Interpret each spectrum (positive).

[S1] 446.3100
ion at 75.027, 100 "C3H7S+"; ion at 428.299, 39 "C27H42NOS+ loss of H2O"; ion at 92.053, 25 "C3H10NS+"; ion at 337.253, 24 "C24H33O+ loss of C3H11NOS"; ion at 319.241, 16 "C24H31+ loss of C3H13NO2S"; ion at 411.222, 13; ion at 174.095, 13 "C8H16NOS+"; ion at 209.133, 12 "C16H17+"; ion at 213.164, 12 "C16H21+"; ion at 429.226, 9; ion at 227.144, 8 "C16H19O+"; ion at 199.149, 8 "C15H19+"; ion at 227.180, 8 "C17H23+"; ion at 159.117, 6 "C12H15+"; ion at 446.310, 6 "precursor"; ion at 410.189, 5; ion at 393.212, 5; ion at 185.132, 5 "C14H17+"; ion at 119.086, 5 "C9H11+"; ion at 409.183, 5; ion at 95.086, 5 "C7H11+"; ion at 241.196, 5 "C18H25+"; ion at 429.304, 5; ion at 211.148, 5 "C16H19+"; ion at 380.295, 5 "C26H38NO+ loss of CH6OS"; ion at 161.132, 4 "C12H17+"; ion at 171.117, 4 "C13H15+"; ion at 109.101, 4 "C8H13+"; ion at 389.161, 4; ion at 295.242, 4; ion at 81.070, 4; ion at 157.101, 4; ion at 121.101, 2; ion at 107.086, 2; ion at 239.179, 2; ion at 173.133, 2
Best ion formula, uncertain: C27H44NO2S+. Elutes at 5.0 min.
Possible structures (probability): CSCCNC(=O)CCC(C)C1CCC2C3C(O)C(O)C4CC(O)CCC4(C)C3CCC12C as [M+H-2H2O]+, p=17%; CSCCNC(=O)CCC(C)C1CCC2C3C(O)CC4CC(=O)CCC4(C)C3CCC12C as [M+H-H2O]+ (in silico), p=6%; other, p=77%

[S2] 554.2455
ion at 554.246, 100 "precursor"; ion at 536.236, 28; ion at 70.066, 23 "C4H8N+"; ion at 518.224, 22; ion at 86.097, 22 "C5H12N+"; ion at 120.081, 15 "C8H10N+"; ion at 500.212, 6; ion at 215.139, 6; ion at 211.143, 6; ion at 229.155, 6; ion at 342.240, 6; ion at 183.149, 5; ion at 72.081, 4 "C4H10N+"; ion at 519.226, 3; ion at 537.240, 3; ion at 169.134, 3; ion at 201.124, 2; ion at 148.004, 2; ion at 249.124, 2; ion at 84.081, 2 "C5H10N+"; ion at 129.102, 2; ion at 506.222, 1; ion at 110.071, 1 "C5H8N3+"; ion at 212.147, 1; ion at 102.055, 1; ion at 136.076, 1; ion at 279.171, 1; ion at 328.225, 1; ion at 213.162, 1; ion at 277.119, 1; ion at 197.129, 1; ion at 157.133, 1; ion at 84.045, 1; ion at 227.174, 1; ion at 182.875, 1; ion at 298.326, 1
Formula only (level 4): C27H33FN7O3P, [M+H]+. Elutes at 3.6 min.

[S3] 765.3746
ion at 70.065, 100 "C4H8N+"; ion at 86.097, 51 "C5H12N+"; ion at 110.072, 40 "C5H8N3+"; ion at 120.081, 29 "C8H10N+"; ion at 136.076, 16 "C8H10NO+"; ion at 72.081, 16 "C4H10N+"; ion at 765.372, 15 "precursor"; ion at 84.081, 15 "C5H10N+"; ion at 129.102, 14; ion at 333.191, 14; ion at 446.277, 12; ion at 308.205, 8; ion at 84.045, 8 "C4H6NO+"; ion at 187.108, 8 "C8H15N2O3+"; ion at 126.956, 8; ion at 257.885, 7; ion at 129.065, 7; ion at 215.141, 7 "C13H20NaO+"; ion at 104.053, 7; ion at 539.866, 7; ion at 102.054, 7 "C4H8NO2+"; ion at 419.242, 7; ion at 213.122, 7; ion at 98.128, 6; ion at 84.988, 6; ion at 130.825, 6; ion at 73.097, 6
Ion C32H54N8NaO12+, likely [M+Na]+ of C32H54N8O12; structure open. This ion alone may not settle the call. Elutes at 2.9 min.

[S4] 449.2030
ion at 86.097, 100 "C5H12N+"; ion at 70.066, 79 "C4H8N+"; ion at 110.071, 43 "C5H8N3+"; ion at 72.081, 43 "C4H10N+"; ion at 104.053, 33; ion at 129.102, 32; ion at 84.044, 32 "C4H6NO+"; ion at 84.081, 27 "C5H10N+"; ion at 120.081, 15 "C8H10N+"; ion at 87.056, 12 "C3H7N2O+"; ion at 56.050, 12 "C3H6N+"; ion at 215.138, 11 "C10H19N2O3+"; ion at 203.103, 11 "C8H15N2O4+"; ion at 102.055, 10 "C4H8NO2+"; ion at 87.100, 9; ion at 229.119, 8 "C10H17N2O4+"; ion at 133.061, 8 "C4H9N2O3+"; ion at 60.045, 7 "C2H6NO+"; ion at 88.039, 7 "C3H6NO2+"; ion at 136.076, 7 "C8H10NO+"; ion at 204.135, 7 "C8H18N3O3+"; ion at 130.087, 6 "C6H12NO2+"; ion at 223.955, 6; ion at 74.060, 6 "C3H8NO+"; ion at 83.952, 6; ion at 58.941, 6; ion at 70.045, 6
Ion formula C21H29N4O7+; adduct and structure open. This ion alone may not settle the call. Elutes at 2.0 min.

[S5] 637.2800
ion at 120.081, 100 "C8H10N+"; ion at 86.097, 36 "C5H12N+"; ion at 229.119, 16 "C10H17N2O4+"; ion at 70.066, 15 "C4H8N+"; ion at 277.119, 15 "C14H17N2O4+"; ion at 249.124, 13 "C13H17N2O3+"; ion at 244.093, 11 "C9H14N3O5+"; ion at 235.107, 10 "C10H13N5O2+•"; ion at 72.081, 9 "C4H10N+"; ion at 201.123, 9 "C9H17N2O3+"; ion at 227.067, 9; ion at 133.060, 7 "C4H9N2O3+"; ion at 183.113, 7 "C9H15N2O2+"; ion at 110.071, 7 "C5H8N3+"; ion at 102.055, 6 "C4H8NO2+"; ion at 376.187, 5 "C19H26N3O5+"; ion at 84.045, 5 "C4H6NO+"; ion at 129.102, 5; ion at 215.140, 4 "C10H19N2O3+"; ion at 226.083, 4 "C9H12N3O4+"; ion at 84.081, 4; ion at 262.104, 2; ion at 216.143, 2; ion at 263.103, 2
Ion C28H41N6O11+, likely [M+H]+ of C28H40N6O11; structure open. Elutes at 2.5 min.
Possible structures for C28H40N6O11 [M+H]+ (probability): CC(C)CC(N)C(=O)NC(CC(=O)O)C(=O)NC(Cc1ccccc1)C(=O)NC(CCC(=O)O)C(=O)NC(CC(N)=O)C(=O)O (in silico), p=12%; other, p=88%

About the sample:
Species: Mus musculus
Mass spectrometer: Q Exactive
Material: ileum
Extract: methanol-water (1:1)
Method: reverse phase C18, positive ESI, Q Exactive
Dataset: ABX 3D Mouse Plates 1-16
Accession: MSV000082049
